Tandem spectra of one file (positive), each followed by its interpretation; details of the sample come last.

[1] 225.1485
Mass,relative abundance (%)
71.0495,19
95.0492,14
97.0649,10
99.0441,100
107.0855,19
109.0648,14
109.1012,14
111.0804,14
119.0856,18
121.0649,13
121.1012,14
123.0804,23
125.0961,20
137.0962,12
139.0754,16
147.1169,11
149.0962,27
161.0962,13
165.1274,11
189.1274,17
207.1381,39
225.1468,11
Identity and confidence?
The ion is C13H21O3+. (p = 1.00). It comes off at 2.2 min.
Annotated peaks: m/z 71.0495 C4H7O+; m/z 95.0492 C6H7O+; m/z 97.0649 C6H9O+; m/z 99.0441 C5H7O2+; m/z 107.0855 C8H11+; m/z 109.0648 C7H9O+; m/z 109.1012 C8H13+; m/z 111.0804 C7H11O+; m/z 119.0856 C9H11+; m/z 121.0649 C8H9O+; m/z 137.0962 C9H13O+ (C4H8O2 lost); m/z 139.0754 C8H11O2+ (C5H10O lost); m/z 147.1169 C11H15+ (C2H6O3 lost); m/z 149.0962 C10H13O+ (C3H8O2 lost); m/z 161.0962 C11H13O+ (C2H8O2 lost); m/z 165.1274 C11H17O+ (C2H4O2 lost); m/z 189.1274 C13H17O+ (2 H2O lost); m/z 207.1381 C13H19O2+ (H2O lost); m/z 225.1468 C13H21O3+ precursor

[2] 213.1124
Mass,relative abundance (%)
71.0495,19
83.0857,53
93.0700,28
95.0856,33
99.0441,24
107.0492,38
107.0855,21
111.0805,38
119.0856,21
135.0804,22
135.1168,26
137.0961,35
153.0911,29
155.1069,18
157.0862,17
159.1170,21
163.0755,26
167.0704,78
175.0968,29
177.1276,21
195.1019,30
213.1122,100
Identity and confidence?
The ion is C11H17O4+. (p = 1.00). It comes off at 2.2 min.
Annotated peaks: m/z 71.0495 C4H7O+; m/z 83.0857 C6H11+; m/z 93.0700 C7H9+; m/z 95.0856 C7H11+; m/z 99.0441 C5H7O2+; m/z 107.0492 C7H7O+; m/z 107.0855 C8H11+; m/z 111.0805 C7H11O+; m/z 119.0856 C9H11+ (C2H6O4 lost); m/z 135.1168 C10H15+ (CH2O4 lost); m/z 137.0961 C9H13O+ (C2H4O3 lost); m/z 153.0911 C9H13O2+ (C2H4O2 lost); m/z 155.1069 C9H15O2+ (C2H2O2 lost); m/z 157.0862 C8H13O3+ (C3H4O lost); m/z 163.0755 C10H11O2+ (CH6O2 lost); m/z 167.0704 C9H11O3+ (C2H6O lost); m/z 175.0968 C8H15O4+ (C3H2 lost); m/z 195.1019 C11H15O3+ (H2O lost); m/z 213.1122 C11H17O4+ precursor

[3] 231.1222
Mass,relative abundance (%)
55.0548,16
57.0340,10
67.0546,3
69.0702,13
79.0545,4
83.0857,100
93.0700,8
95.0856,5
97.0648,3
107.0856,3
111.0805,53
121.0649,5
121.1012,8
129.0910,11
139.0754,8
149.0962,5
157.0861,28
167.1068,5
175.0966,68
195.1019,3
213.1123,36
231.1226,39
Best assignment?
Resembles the [M+H]+ spectrum of Suberyl glycine (O=C(O)CCCCCCC(=O)NCC(=O)O, m/z 232.1179); the precursor differs by +CH -N. Ion C11H19O5+, neutral C11H18O5. The scaffold is a hypothesis. It comes off at 2.2 min.
Annotated peaks: m/z 55.0548 C4H7+; m/z 67.0546 C5H7+; m/z 69.0702 C5H9+; m/z 79.0545 C6H7+; m/z 83.0857 C6H11+; m/z 93.0700 C7H9+; m/z 95.0856 C7H11+; m/z 97.0648 C6H9O+; m/z 111.0805 C7H11O+; m/z 121.0649 C8H9O+; m/z 129.0910 C7H13O2+; m/z 139.0754 C8H11O2+ (C3H8O3 lost); m/z 149.0962 C10H13O+ (CH6O4 lost); m/z 157.0861 C8H13O3+ (C3H6O2 lost); m/z 167.1068 C10H15O2+ (CH2O2 + H2O lost); m/z 175.0966 C8H15O4+ (C3H4O lost); m/z 195.1019 C11H15O3+ (2 H2O lost); m/z 213.1123 C11H17O4+ (H2O lost); m/z 231.1226 C11H19O5+ precursor

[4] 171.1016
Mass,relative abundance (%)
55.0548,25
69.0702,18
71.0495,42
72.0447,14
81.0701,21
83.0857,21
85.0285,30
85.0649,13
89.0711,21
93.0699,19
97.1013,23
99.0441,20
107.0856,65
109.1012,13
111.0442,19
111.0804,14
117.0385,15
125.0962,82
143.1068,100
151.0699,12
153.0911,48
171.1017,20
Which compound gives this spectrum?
The ion is C9H15O3+. (p = 1.00). It comes off at 2.2 min.
Annotated peaks: m/z 55.0548 C4H7+; m/z 69.0702 C5H9+; m/z 71.0495 C4H7O+; m/z 81.0701 C6H9+ (C3H6O3 lost); m/z 83.0857 C6H11+ (C3H4O3 lost); m/z 85.0285 C4H5O2+ (C5H10O lost); m/z 85.0649 C5H9O+ (C4H6O2 lost); m/z 93.0699 C7H9+ (C2H6O3 lost); m/z 97.1013 C7H13+ (C2H2O3 lost); m/z 99.0441 C5H7O2+ (C4H8O lost); m/z 107.0856 C8H11+ (CH2O2 + H2O lost); m/z 109.1012 C8H13+ (CH2O3 lost); m/z 111.0442 C6H7O2+ (C3H8O lost); m/z 111.0804 C7H11O+ (C2H4O2 lost); m/z 143.1068 C8H15O2+ (CO lost); m/z 153.0911 C9H13O2+ (H2O lost); m/z 171.1017 C9H15O3+ precursor

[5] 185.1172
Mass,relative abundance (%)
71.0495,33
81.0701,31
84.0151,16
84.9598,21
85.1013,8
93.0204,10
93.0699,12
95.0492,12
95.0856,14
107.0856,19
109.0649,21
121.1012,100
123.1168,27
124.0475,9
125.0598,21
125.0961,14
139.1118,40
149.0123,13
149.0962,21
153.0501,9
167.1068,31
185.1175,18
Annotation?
The ion is C10H17O3+. (p = 1.00). It comes off at 2.2 min.
Annotated peaks: m/z 71.0495 C4H7O+; m/z 81.0701 C6H9+; m/z 85.1013 C6H13+; m/z 93.0699 C7H9+ (C3H8O3 lost); m/z 95.0492 C6H7O+ (C4H10O2 lost); m/z 95.0856 C7H11+ (C3H6O3 lost); m/z 107.0856 C8H11+ (C2H6O3 lost); m/z 109.0649 C7H9O+ (C3H8O2 lost); m/z 123.1168 C9H15+ (CH2O3 lost); m/z 125.0598 C7H9O2+ (C3H8O lost); m/z 139.1118 C9H15O+ (CH2O2 lost); m/z 149.0962 C10H13O+ (2 H2O lost); m/z 167.1068 C10H15O2+ (H2O lost); m/z 185.1175 C10H17O3+ precursor

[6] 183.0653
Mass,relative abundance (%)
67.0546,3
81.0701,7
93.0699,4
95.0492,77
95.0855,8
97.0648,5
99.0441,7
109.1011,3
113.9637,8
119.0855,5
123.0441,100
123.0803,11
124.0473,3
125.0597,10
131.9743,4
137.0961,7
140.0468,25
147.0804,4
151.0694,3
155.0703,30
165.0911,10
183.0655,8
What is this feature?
Likely formula C9H10O4 ([M+H]+, ion C9H11O4+). (p = 0.96). It comes off at 2.2 min.
Annotated peaks: m/z 81.0701 C6H9+; m/z 93.0699 C7H9+ (C2H2O4 lost); m/z 95.0492 C6H7O+ (C3H4O3 lost); m/z 95.0855 C7H11+ (C2O4 lost); m/z 97.0648 C6H9O+ (C3H2O3 lost); m/z 99.0441 C5H7O2+ (C4H4O2 lost); m/z 123.0441 C7H7O2+ (C2H4O2 lost); m/z 125.0597 C7H9O2+ (C2H2O2 lost); m/z 140.0468 C7H8O3+•; m/z 155.0703 C8H11O3+ (CO lost); m/z 183.0655 C9H11O4+ precursor
Chance of each structure for C9H10O4 [M+H]+: Syringaldehyde, COc1cc(C=O)cc(OC)c1O 28%; 5-hydroxy-2,4-dimethoxybenzaldehyde, COc1cc(OC)c(C=O)cc1O 3%; 4-hydroxy-2,5-dimethoxybenzaldehyde, COc1cc(C=O)c(OC)cc1O 3%; something else 66%

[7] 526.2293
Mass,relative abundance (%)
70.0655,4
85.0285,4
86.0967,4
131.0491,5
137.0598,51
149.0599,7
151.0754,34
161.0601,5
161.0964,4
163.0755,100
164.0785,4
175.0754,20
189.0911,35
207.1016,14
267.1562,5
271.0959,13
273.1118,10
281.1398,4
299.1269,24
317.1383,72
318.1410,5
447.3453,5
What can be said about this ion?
Likely formula C25H32O11 ([M+NH4]+, ion C25H36NO11+). Class: 2-arylbenzofuran flavonoids. (p = 0.99). It comes off at 2.3 min.
Annotated peaks: m/z 131.0491 C9H7O+; m/z 137.0598 C8H9O2+; m/z 149.0599 C9H9O2+; m/z 151.0754 C9H11O2+; m/z 161.0601 C10H9O2+; m/z 161.0964 C11H13O+; m/z 163.0755 C10H11O2+; m/z 175.0754 C11H11O2+; m/z 189.0911 C12H13O2+; m/z 207.1016 C12H15O3+; m/z 271.0959 C16H15O4+; m/z 273.1118 C16H17O4+; m/z 281.1398 C15H21O5+; m/z 299.1269 C18H19O4+; m/z 317.1383 C18H21O5+
Chance of each structure for C25H32O11 [M+NH4]+: 4,7'-Epoxy-3'-methoxy-4',5,9,9'-lignanetetrol 9'-glucoside, COc1cc(C2Oc3c(O)cc(CCCO)cc3C2COC2OC(CO)C(O)C(O)C2O)ccc1O 7%; COc1cc(CCCO)cc2c1OC(c1ccc(O)c(O)c1)C2COC1OC(CO)C(O)C(O)C1O (in silico) 4%; COc1cc(C2Oc3cc(CCCO)c(OC4OC(CO)C(O)C(O)C4O)cc3C2CO)ccc1O 4%; something else 85%

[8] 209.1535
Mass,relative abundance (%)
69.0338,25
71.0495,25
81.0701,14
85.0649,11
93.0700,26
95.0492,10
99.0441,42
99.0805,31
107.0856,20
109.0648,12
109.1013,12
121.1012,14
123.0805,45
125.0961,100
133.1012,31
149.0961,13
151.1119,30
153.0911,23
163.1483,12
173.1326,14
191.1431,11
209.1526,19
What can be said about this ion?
The ion is C13H21O2+. (p = 1.00). It comes off at 2.3 min.
Annotated peaks: m/z 69.0338 C4H5O+; m/z 71.0495 C4H7O+; m/z 81.0701 C6H9+; m/z 85.0649 C5H9O+; m/z 93.0700 C7H9+; m/z 95.0492 C6H7O+; m/z 99.0441 C5H7O2+; m/z 99.0805 C6H11O+; m/z 107.0856 C8H11+; m/z 109.0648 C7H9O+; m/z 109.1013 C8H13+; m/z 149.0961 C10H13O+ (C3H8O lost); m/z 151.1119 C10H15O+ (C3H6O lost); m/z 153.0911 C9H13O2+ (C4H8 lost); m/z 163.1483 C12H19+ (CH2O2 lost); m/z 173.1326 C13H17+ (2 H2O lost); m/z 191.1431 C13H19O+ (H2O lost); m/z 209.1526 C13H21O2+ precursor

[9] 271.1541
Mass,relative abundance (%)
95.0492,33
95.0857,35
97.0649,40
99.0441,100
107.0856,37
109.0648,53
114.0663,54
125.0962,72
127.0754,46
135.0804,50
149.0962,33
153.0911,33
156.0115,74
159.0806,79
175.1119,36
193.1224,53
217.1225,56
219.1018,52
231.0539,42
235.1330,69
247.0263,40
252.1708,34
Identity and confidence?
The ion is C14H23O5+. Another ion of the same compound would help confirm this. (p = 0.97). It comes off at 2.3 min.
Annotated peaks: m/z 95.0492 C6H7O+; m/z 95.0857 C7H11+; m/z 97.0649 C6H9O+; m/z 99.0441 C5H7O2+; m/z 107.0856 C8H11+; m/z 109.0648 C7H9O+; m/z 127.0754 C7H11O2+; m/z 149.0962 C10H13O+; m/z 153.0911 C9H13O2+; m/z 159.0806 C11H11O+; m/z 175.1119 C12H15O+ (C2H8O4 lost); m/z 193.1224 C12H17O2+ (C2H6O3 lost); m/z 217.1225 C14H17O2+ (3 H2O lost); m/z 219.1018 C13H15O3+ (CH8O2 lost); m/z 235.1330 C14H19O3+ (2 H2O lost)

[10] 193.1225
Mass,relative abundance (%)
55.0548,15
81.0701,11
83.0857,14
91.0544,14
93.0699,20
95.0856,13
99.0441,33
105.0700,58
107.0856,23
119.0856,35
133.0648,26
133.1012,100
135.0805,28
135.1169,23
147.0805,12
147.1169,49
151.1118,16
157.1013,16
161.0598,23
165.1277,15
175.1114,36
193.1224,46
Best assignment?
The ion is C12H17O2+. (p = 1.00). It comes off at 2.3 min.
Annotated peaks: m/z 55.0548 C4H7+; m/z 81.0701 C6H9+; m/z 83.0857 C6H11+; m/z 91.0544 C7H7+; m/z 93.0699 C7H9+; m/z 95.0856 C7H11+ (C5H6O2 lost); m/z 99.0441 C5H7O2+ (C7H10 lost); m/z 105.0700 C8H9+ (C4H8O2 lost); m/z 107.0856 C8H11+ (C4H6O2 lost); m/z 119.0856 C9H11+ (C3H6O2 lost); m/z 133.0648 C9H9O+ (C3H8O lost); m/z 135.1169 C10H15+ (C2H2O2 lost); m/z 147.0805 C10H11O+ (C2H6O lost); m/z 147.1169 C11H15+ (CH2O2 lost); m/z 151.1118 C10H15O+ (C2H2O lost); m/z 157.1013 C12H13+ (2 H2O lost); m/z 165.1277 C11H17O+ (CO lost); m/z 175.1114 C12H15O+ (H2O lost); m/z 193.1224 C12H17O2+ precursor

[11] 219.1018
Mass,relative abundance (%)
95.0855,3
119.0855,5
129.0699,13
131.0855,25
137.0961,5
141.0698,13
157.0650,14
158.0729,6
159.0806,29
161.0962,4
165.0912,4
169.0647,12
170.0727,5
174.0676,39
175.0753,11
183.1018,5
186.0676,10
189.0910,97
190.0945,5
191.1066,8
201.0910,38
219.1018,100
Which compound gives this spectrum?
The ion is C13H15O3+. (p = 1.00). It comes off at 2.3 min.
Annotated peaks: m/z 119.0855 C9H11+; m/z 129.0699 C10H9+ (C3H6O3 lost); m/z 131.0855 C10H11+ (C3H4O3 lost); m/z 137.0961 C9H13O+ (C4H2O2 lost); m/z 141.0698 C11H9+ (C2H6O3 lost); m/z 157.0650 C11H9O+ (C2H6O2 lost); m/z 159.0806 C11H11O+ (C2H4O2 lost); m/z 169.0647 C12H9O+ (CH6O2 lost); m/z 174.0676 C11H10O2+•; m/z 175.0753 C11H11O2+ (C2H4O lost); m/z 189.0910 C12H13O2+ (CH2O lost); m/z 191.1066 C12H15O2+ (CO lost); m/z 201.0910 C13H13O2+ (H2O lost); m/z 219.1018 C13H15O3+ precursor

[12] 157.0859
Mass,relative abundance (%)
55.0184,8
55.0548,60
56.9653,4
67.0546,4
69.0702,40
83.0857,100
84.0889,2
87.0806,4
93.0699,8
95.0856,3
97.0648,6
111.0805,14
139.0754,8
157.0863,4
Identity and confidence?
The ion is C8H13O3+. (p = 1.00). It comes off at 2.3 min.
Annotated peaks: m/z 55.0184 C3H3O+; m/z 55.0548 C4H7+; m/z 69.0702 C5H9+ (C3H4O3 lost); m/z 83.0857 C6H11+ (C2H2O3 lost); m/z 87.0806 C5H11O+ (C3H2O2 lost); m/z 93.0699 C7H9+ (CH2O2 + H2O lost); m/z 97.0648 C6H9O+ (C2H4O2 lost); m/z 111.0805 C7H11O+ (CH2O2 lost); m/z 139.0754 C8H11O2+ (H2O lost); m/z 157.0863 C8H13O3+ precursor

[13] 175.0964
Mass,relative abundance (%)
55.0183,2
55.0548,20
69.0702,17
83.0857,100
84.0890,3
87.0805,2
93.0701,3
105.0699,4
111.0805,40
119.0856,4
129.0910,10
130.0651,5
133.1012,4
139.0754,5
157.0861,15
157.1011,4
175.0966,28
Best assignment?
[M+H]+ of Suberic acid (C8H14O4); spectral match. O=C(O)CCCCCCC(=O)O In shorthand, FA 8:1;O2. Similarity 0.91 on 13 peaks. It comes off at 2.3 min.
Annotated peaks: m/z 55.0183 C3H3O+; m/z 55.0548 C4H7+; m/z 69.0702 C5H9+; m/z 83.0857 C6H11+ (C2H4O4 lost); m/z 87.0805 C5H11O+ (C3H4O3 lost); m/z 93.0701 C7H9+ (CH6O4 lost); m/z 111.0805 C7H11O+ (CH2O2 + H2O lost); m/z 129.0910 C7H13O2+ (CH2O2 lost); m/z 139.0754 C8H11O2+ (2 H2O lost); m/z 157.0861 C8H13O3+ (H2O lost); m/z 175.0966 C8H15O4+ precursor

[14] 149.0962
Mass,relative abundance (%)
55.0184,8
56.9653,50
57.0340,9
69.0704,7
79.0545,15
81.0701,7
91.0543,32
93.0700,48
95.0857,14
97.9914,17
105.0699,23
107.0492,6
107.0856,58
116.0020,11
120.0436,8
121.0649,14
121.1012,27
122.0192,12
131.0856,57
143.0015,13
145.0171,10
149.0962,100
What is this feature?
The ion is C10H13O+. (p = 1.00) Possibly an in-source product of scan 9. It comes off at 2.3 min.
Annotated peaks: m/z 55.0184 C3H3O+ (C7H10 lost); m/z 57.0340 C3H5O+ (C7H8 lost); m/z 69.0704 C5H9+ (C5H4O lost); m/z 79.0545 C6H7+ (C4H6O lost); m/z 81.0701 C6H9+ (C4H4O lost); m/z 91.0543 C7H7+ (C3H6O lost); m/z 93.0700 C7H9+ (C3H4O lost); m/z 95.0857 C7H11+ (C3H2O lost); m/z 105.0699 C8H9+ (C2H4O lost); m/z 107.0492 C7H7O+ (C3H6 lost); m/z 107.0856 C8H11+ (C2H2O lost); m/z 121.0649 C8H9O+ (C2H4 lost); m/z 131.0856 C10H11+ (H2O lost); m/z 149.0962 C10H13O+ precursor

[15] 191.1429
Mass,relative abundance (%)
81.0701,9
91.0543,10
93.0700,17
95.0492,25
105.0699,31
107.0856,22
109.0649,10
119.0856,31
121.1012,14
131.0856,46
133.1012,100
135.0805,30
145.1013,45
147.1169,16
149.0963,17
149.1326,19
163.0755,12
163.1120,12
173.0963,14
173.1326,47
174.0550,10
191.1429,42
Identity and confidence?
The ion is C13H19O+. (p = 1.00). It comes off at 2.3 min.
Annotated peaks: m/z 81.0701 C6H9+; m/z 91.0543 C7H7+; m/z 93.0700 C7H9+ (C6H10O lost); m/z 95.0492 C6H7O+ (C7H12 lost); m/z 105.0699 C8H9+ (C5H10O lost); m/z 107.0856 C8H11+ (C5H8O lost); m/z 109.0649 C7H9O+ (C6H10 lost); m/z 119.0856 C9H11+ (C4H8O lost); m/z 131.0856 C10H11+ (C3H8O lost); m/z 145.1013 C11H13+ (C2H6O lost); m/z 147.1169 C11H15+ (C2H4O lost); m/z 149.0963 C10H13O+ (C3H6 lost); m/z 149.1326 C11H17+ (C2H2O lost); m/z 163.1120 C11H15O+ (C2H4 lost); m/z 173.1326 C13H17+ (H2O lost); m/z 191.1429 C13H19O+ precursor

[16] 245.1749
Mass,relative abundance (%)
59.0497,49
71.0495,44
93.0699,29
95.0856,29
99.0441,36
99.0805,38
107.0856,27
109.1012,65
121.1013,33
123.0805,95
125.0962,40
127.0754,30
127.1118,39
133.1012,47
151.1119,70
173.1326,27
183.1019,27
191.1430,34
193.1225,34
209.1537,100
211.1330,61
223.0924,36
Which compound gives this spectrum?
Likely formula C13H24O4 ([M+H]+, ion C13H25O4+). (p = 0.95). It comes off at 2.3 min.
Annotated peaks: m/z 59.0497 C3H7O+; m/z 71.0495 C4H7O+; m/z 93.0699 C7H9+; m/z 95.0856 C7H11+; m/z 99.0441 C5H7O2+; m/z 99.0805 C6H11O+; m/z 107.0856 C8H11+; m/z 109.1012 C8H13+; m/z 127.0754 C7H11O2+; m/z 127.1118 C8H15O+; m/z 151.1119 C10H15O+ (C3H10O3 lost); m/z 173.1326 C13H17+ (H8O4 lost); m/z 183.1019 C10H15O3+ (C3H10O lost); m/z 191.1430 C13H19O+ (3 H2O lost); m/z 193.1225 C12H17O2+ (CH8O2 lost); m/z 209.1537 C13H21O2+ (2 H2O lost); m/z 211.1330 C12H19O3+ (CH6O lost)

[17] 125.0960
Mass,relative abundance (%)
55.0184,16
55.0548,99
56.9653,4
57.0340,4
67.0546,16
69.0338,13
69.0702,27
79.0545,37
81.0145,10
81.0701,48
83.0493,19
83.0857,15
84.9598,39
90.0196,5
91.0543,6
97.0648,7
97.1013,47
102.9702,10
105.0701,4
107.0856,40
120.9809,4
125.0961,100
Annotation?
The ion is C8H13O+. (p = 1.00). It comes off at 2.4 min.
Annotated peaks: m/z 55.0184 C3H3O+ (C5H10 lost); m/z 55.0548 C4H7+ (C4H6O lost); m/z 67.0546 C5H7+ (C3H6O lost); m/z 69.0338 C4H5O+ (C4H8 lost); m/z 69.0702 C5H9+ (C3H4O lost); m/z 79.0545 C6H7+ (C2H6O lost); m/z 81.0701 C6H9+ (C2H4O lost); m/z 83.0493 C5H7O+ (C3H6 lost); m/z 83.0857 C6H11+ (C2H2O lost); m/z 91.0543 C7H7+ (CH6O lost); m/z 97.0648 C6H9O+ (C2H4 lost); m/z 97.1013 C7H13+ (CO lost); m/z 107.0856 C8H11+ (H2O lost)

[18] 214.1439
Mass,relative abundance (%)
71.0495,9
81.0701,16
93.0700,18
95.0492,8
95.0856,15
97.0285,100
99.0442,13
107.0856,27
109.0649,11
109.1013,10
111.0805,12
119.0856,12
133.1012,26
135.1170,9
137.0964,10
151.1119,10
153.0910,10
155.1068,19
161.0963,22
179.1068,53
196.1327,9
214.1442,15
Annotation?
The ion is C11H20NO3+. (p = 1.00). It comes off at 2.4 min.
Annotated peaks: m/z 71.0495 C4H7O+; m/z 81.0701 C6H9+; m/z 93.0700 C7H9+; m/z 95.0492 C6H7O+; m/z 95.0856 C7H11+; m/z 97.0285 C5H5O2+; m/z 99.0442 C5H7O2+; m/z 107.0856 C8H11+; m/z 109.0649 C7H9O+; m/z 109.1013 C8H13+; m/z 111.0805 C7H11O+; m/z 119.0856 C9H11+ (C2H9NO3 lost); m/z 135.1170 C10H15+ (CH5NO3 lost); m/z 137.0964 C9H13O+ (C2H7NO2 lost); m/z 151.1119 C10H15O+ (CH5NO2 lost); m/z 153.0910 C9H13O2+ (C2H7NO lost); m/z 155.1068 C9H15O2+ (C2H5NO lost); m/z 161.0963 C11H13O+ (2 H2O + NH3 lost); m/z 179.1068 C11H15O2+ (H2O + NH3 lost); m/z 196.1327 C11H18NO2+ (H2O lost); m/z 214.1442 C11H20NO3+ precursor

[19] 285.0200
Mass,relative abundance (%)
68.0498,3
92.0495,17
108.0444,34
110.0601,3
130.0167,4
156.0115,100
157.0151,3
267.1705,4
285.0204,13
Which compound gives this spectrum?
[M+H]+ of Sulfachloropyridazine (C10H9ClN4O2S); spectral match. c1(NS(=O)(=O)c2ccc(N)cc2)ccc(Cl)nn1 Could also be Sulfaclozine (Nc1ccc(S(=O)(=O)Nc2cncc(Cl)n2)cc1). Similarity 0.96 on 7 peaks. It comes off at 2.4 min.
Annotated peaks: m/z 68.0498 C4H6N+; m/z 92.0495 C6H6N+; m/z 108.0444 C6H6NO+; m/z 110.0601 C6H8NO+; m/z 130.0167 C4H5ClN3+; m/z 156.0115 C6H6NO2S+; m/z 285.0204 C10H10ClN4O2S+ precursor

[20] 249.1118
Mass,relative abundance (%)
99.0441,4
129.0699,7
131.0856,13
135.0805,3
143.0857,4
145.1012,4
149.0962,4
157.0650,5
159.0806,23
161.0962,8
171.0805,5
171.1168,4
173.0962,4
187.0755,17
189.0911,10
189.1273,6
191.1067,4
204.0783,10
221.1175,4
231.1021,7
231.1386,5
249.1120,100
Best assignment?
The ion is C14H17O4+. (p = 1.00). It comes off at 2.4 min.
Annotated peaks: m/z 99.0441 C5H7O2+; m/z 129.0699 C10H9+; m/z 131.0856 C10H11+; m/z 143.0857 C11H11+; m/z 145.1012 C11H13+; m/z 149.0962 C10H13O+; m/z 157.0650 C11H9O+ (C3H8O3 lost); m/z 159.0806 C11H11O+ (C3H6O3 lost); m/z 161.0962 C11H13O+ (C3H4O3 lost); m/z 171.0805 C12H11O+ (C2H6O3 lost); m/z 171.1168 C13H15+ (CH2O4 lost); m/z 173.0962 C12H13O+ (C2H4O3 lost); m/z 187.0755 C12H11O2+ (C2H6O2 lost); m/z 189.0911 C12H13O2+ (C2H4O2 lost); m/z 191.1067 C12H15O2+ (C2H2O2 lost); m/z 204.0783 C12H12O3+•; m/z 221.1175 C13H17O3+ (CO lost); m/z 231.1021 C14H15O3+ (H2O lost); m/z 249.1120 C14H17O4+ precursor

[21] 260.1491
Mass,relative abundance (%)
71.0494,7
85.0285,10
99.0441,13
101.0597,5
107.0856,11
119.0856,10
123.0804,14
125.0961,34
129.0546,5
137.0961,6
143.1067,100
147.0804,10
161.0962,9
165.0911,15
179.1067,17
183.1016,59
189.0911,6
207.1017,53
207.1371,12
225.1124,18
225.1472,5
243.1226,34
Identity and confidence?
Likely formula C12H18O5 ([M+NH4]+, ion C12H22NO5+). (p = 0.99). It comes off at 2.4 min.
Annotated peaks: m/z 71.0494 C4H7O+; m/z 85.0285 C4H5O2+; m/z 99.0441 C5H7O2+; m/z 101.0597 C5H9O2+; m/z 107.0856 C8H11+; m/z 119.0856 C9H11+; m/z 129.0546 C6H9O3+; m/z 137.0961 C9H13O+; m/z 143.1067 C8H15O2+; m/z 147.0804 C10H11O+; m/z 161.0962 C11H13O+ (CH9NO4 lost); m/z 165.0911 C10H13O2+ (C2H9NO3 lost); m/z 179.1067 C11H15O2+ (CH7NO3 lost); m/z 183.1016 C10H15O3+ (C2H7NO2 lost); m/z 189.0911 C12H13O2+ (H9NO3 lost); m/z 207.1017 C12H15O3+ (2 H2O + NH3 lost); m/z 225.1124 C12H17O4+ (H2O + NH3 lost); m/z 243.1226 C12H19O5+ (NH3 lost)

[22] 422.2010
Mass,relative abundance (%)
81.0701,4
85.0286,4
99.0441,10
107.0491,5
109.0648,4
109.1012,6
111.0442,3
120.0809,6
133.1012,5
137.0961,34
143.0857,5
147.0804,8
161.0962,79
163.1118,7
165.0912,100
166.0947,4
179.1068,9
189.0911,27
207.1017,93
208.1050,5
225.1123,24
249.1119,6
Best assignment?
Likely formula C18H28O10 ([M+NH4]+, ion C18H32NO10+). (p = 0.98). It comes off at 2.5 min.
Annotated peaks: m/z 85.0286 C4H5O2+; m/z 99.0441 C5H7O2+; m/z 107.0491 C7H7O+; m/z 109.0648 C7H9O+; m/z 109.1012 C8H13+; m/z 137.0961 C9H13O+; m/z 143.0857 C11H11+; m/z 147.0804 C10H11O+; m/z 161.0962 C11H13O+; m/z 163.1118 C11H15O+; m/z 165.0912 C10H13O2+; m/z 179.1068 C11H15O2+; m/z 189.0911 C12H13O2+; m/z 207.1017 C12H15O3+; m/z 225.1123 C12H17O4+
Chance of each structure for C18H28O10 [M+NH4]+: CC(=CC=CCC(C)C(O)CC(=O)O)C(=O)OC1OC(CO)C(O)C(O)C1O 6%; CC(=CC=CCC(C)C(CC(=O)O)OC1OC(CO)C(O)C(O)C1O)C(=O)O 4%; something else 90%

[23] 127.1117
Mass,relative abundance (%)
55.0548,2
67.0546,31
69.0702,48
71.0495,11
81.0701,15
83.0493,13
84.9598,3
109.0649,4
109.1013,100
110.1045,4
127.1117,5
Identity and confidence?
The ion is C8H15O+. (p = 1.00). It comes off at 2.5 min.
Annotated peaks: m/z 67.0546 C5H7+ (C3H8O lost); m/z 69.0702 C5H9+ (C3H6O lost); m/z 71.0495 C4H7O+ (C4H8 lost); m/z 81.0701 C6H9+ (C2H6O lost); m/z 83.0493 C5H7O+ (C3H8 lost); m/z 109.1013 C8H13+ (H2O lost); m/z 127.1117 C8H15O+ precursor

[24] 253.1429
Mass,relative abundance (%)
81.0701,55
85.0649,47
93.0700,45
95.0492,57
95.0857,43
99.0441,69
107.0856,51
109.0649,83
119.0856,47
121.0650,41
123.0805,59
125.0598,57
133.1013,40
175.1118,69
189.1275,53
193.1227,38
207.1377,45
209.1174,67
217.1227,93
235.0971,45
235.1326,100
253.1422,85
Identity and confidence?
Tentative composition C14H21O4+. (p = 0.88). It comes off at 2.5 min.
Annotated peaks: m/z 81.0701 C6H9+; m/z 85.0649 C5H9O+; m/z 93.0700 C7H9+; m/z 95.0492 C6H7O+; m/z 95.0857 C7H11+; m/z 99.0441 C5H7O2+; m/z 107.0856 C8H11+; m/z 109.0649 C7H9O+; m/z 119.0856 C9H11+; m/z 121.0650 C8H9O+; m/z 125.0598 C7H9O2+; m/z 175.1118 C12H15O+ (C2H6O3 lost); m/z 189.1275 C13H17O+ (CH2O2 + H2O lost); m/z 193.1227 C12H17O2+ (C2H4O2 lost); m/z 207.1377 C13H19O2+ (CH2O2 lost); m/z 209.1174 C12H17O3+ (C2H4O lost); m/z 217.1227 C14H17O2+ (2 H2O lost); m/z 235.1326 C14H19O3+ (H2O lost); m/z 253.1422 C14H21O4+ precursor

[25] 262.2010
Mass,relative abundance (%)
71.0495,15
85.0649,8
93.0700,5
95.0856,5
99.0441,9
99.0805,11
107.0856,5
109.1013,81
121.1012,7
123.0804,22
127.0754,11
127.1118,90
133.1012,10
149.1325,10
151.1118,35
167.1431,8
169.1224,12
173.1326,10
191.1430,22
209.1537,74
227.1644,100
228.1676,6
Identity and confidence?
Likely formula C13H24O4 ([M+NH4]+, ion C13H28NO4+). (p = 0.99). It comes off at 2.5 min.
Annotated peaks: m/z 71.0495 C4H7O+; m/z 85.0649 C5H9O+; m/z 93.0700 C7H9+; m/z 95.0856 C7H11+; m/z 99.0441 C5H7O2+; m/z 99.0805 C6H11O+; m/z 107.0856 C8H11+; m/z 109.1013 C8H13+; m/z 127.0754 C7H11O2+; m/z 127.1118 C8H15O+; m/z 149.1325 C11H17+; m/z 151.1118 C10H15O+; m/z 167.1431 C11H19O+ (C2H9NO3 lost); m/z 169.1224 C10H17O2+ (C3H11NO2 lost); m/z 173.1326 C13H17+ (H11NO4 lost); m/z 191.1430 C13H19O+ (H9NO3 lost); m/z 209.1537 C13H21O2+ (2 H2O + NH3 lost); m/z 227.1644 C13H23O3+ (H2O + NH3 lost)
Chance of each structure for C13H24O4 [M+NH4]+: CC(=O)CCC(O)C1(C)CCC(C(C)(C)O)O1 11%; something else 89%

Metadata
Organism or sample type: Homo sapiens
Instrument: Q Exactive
Preparation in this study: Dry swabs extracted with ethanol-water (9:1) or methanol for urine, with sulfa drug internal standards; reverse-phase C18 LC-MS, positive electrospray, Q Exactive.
Run details: method: C18 positive ESI, Q Exactive; extract: ethanol-water (9:1); material: vagina; clinical group: healthy
Data set: Amerindians UrbanizationGradient
